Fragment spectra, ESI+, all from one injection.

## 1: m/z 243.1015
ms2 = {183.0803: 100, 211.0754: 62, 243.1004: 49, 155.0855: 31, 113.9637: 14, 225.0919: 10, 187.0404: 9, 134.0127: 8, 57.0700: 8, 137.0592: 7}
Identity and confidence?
The ion is C15H15O3+. Confidence 0.98. It comes off at 517 s.
Assigned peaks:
57.0700: C4H9+
137.0592: C8H9O2+
155.0855: C12H11+
183.0803: C13H11O+
211.0754: C14H11O2+
225.0919: C15H13O2+
243.1004: C15H15O3+ (precursor)

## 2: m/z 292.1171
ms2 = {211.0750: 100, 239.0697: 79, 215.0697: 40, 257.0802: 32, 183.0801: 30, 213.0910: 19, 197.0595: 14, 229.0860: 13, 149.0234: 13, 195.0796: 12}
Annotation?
Ion C15H18NO5+, likely [M+NH4]+ of C15H14O5; structure open. Confidence 0.96. It comes off at 518 s.
Assigned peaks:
149.0234: C8H5O3+
183.0801: C13H11O+
195.0796: C14H11O+
197.0595: C13H9O2+
211.0750: C14H11O2+
213.0910: C14H13O2+
215.0697: C13H11O3+
229.0860: C14H13O3+
239.0697: C15H11O3+
257.0802: C15H13O4+

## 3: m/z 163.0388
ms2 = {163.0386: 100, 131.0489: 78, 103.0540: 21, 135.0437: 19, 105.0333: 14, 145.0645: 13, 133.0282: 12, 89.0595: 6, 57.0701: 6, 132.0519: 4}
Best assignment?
Level 3: related to the [M+H-H2O]+ ion of Tropic acid, O=C(O)C(CO)c1ccccc1, with +O -H2 (+13.9793 Da). That gives C9H7O3+. Treat the relationship as a lead only. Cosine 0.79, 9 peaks. It comes off at 519 s.
Assigned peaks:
105.0333: C7H5O+
133.0282: C8H5O2+
135.0437: C8H7O2+
163.0386: C9H7O3+ (precursor)

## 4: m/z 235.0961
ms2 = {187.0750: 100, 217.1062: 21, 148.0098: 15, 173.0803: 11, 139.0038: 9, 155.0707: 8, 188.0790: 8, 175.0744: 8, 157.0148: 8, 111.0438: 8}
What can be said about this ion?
The ion is C13H15O4+. Confidence 0.99. It comes off at 520 s.
Assigned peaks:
111.0438: C6H7O2+
155.0707: C8H11O3+
175.0744: C11H11O2+
187.0750: C12H11O2+

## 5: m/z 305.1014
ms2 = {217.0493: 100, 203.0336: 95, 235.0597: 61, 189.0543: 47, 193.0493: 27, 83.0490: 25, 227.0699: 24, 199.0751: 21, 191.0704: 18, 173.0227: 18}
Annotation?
Ion C16H17O6+, likely [M+H]+ of C16H16O6; structure open. Confidence 0.84. It comes off at 520 s.
Assigned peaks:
83.0490: C5H7O+
189.0543: C11H9O3+
191.0704: C11H11O3+
193.0493: C10H9O4+
199.0751: C13H11O2+
203.0336: C11H7O4+
217.0493: C12H9O4+
227.0699: C14H11O3+
235.0597: C12H11O5+

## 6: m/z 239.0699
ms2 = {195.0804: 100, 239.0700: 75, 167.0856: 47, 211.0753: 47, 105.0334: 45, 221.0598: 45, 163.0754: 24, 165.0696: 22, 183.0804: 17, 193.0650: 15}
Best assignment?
The ion is C15H11O3+. Confidence 0.99. Possibly an in-source product of scan 2. It comes off at 521 s.
Assigned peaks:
105.0334: C7H5O+
165.0696: C13H9+
167.0856: C13H11+
183.0804: C13H11O+
193.0650: C14H9O+
195.0804: C14H11O+
211.0753: C14H11O2+
221.0598: C15H9O2+
239.0700: C15H11O3+ (precursor)

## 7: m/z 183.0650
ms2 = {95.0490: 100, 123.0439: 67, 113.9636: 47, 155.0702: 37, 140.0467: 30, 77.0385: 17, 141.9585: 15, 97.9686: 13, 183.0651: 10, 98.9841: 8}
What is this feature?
Ion C9H11O4+, likely [M+H]+ of C9H10O4; structure open. Likely class: Phenols. Confidence 0.99. It comes off at 522 s.
Assigned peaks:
77.0385: C6H5+
95.0490: C6H7O+
123.0439: C7H7O2+
155.0702: C8H11O3+
183.0651: C9H11O4+ (precursor)
Structure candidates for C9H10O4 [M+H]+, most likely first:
Syringaldehyde, COc1cc(C=O)cc(OC)c1O, p=0.32
other, p=0.68

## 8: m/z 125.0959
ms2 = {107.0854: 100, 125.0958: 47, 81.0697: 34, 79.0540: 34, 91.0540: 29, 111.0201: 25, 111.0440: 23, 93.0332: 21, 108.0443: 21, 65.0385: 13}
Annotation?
The ion is C8H13O+. Confidence 0.98. It comes off at 522 s.
Assigned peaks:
65.0385: C5H5+
79.0540: C6H7+
81.0697: C6H9+
91.0540: C7H7+
107.0854: C8H11+
125.0958: C8H13O+ (precursor)
Structure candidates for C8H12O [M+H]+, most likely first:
1-(5-methylcyclopenten-1-yl)ethanone, CC(=O)C1=CCCC1C, p=0.04
2-methylidenecycloheptan-1-one, C=C1CCCCCC1=O, p=0.04
5-methylcyclohept-2-en-1-one, CC1CC=CC(=O)CC1, p=0.04
other, p=0.88

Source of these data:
Organisms in the study include: Bacteria, Fungi
Instrument: Q Exactive Plus
Preparation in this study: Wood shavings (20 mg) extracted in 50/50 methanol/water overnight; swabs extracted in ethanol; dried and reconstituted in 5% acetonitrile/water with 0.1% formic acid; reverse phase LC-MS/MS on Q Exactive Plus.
Material: wood shavings extract
Method: reverse phase LC-MS/MS, Q Exactive Plus
Extract: 50% methanol soak
Data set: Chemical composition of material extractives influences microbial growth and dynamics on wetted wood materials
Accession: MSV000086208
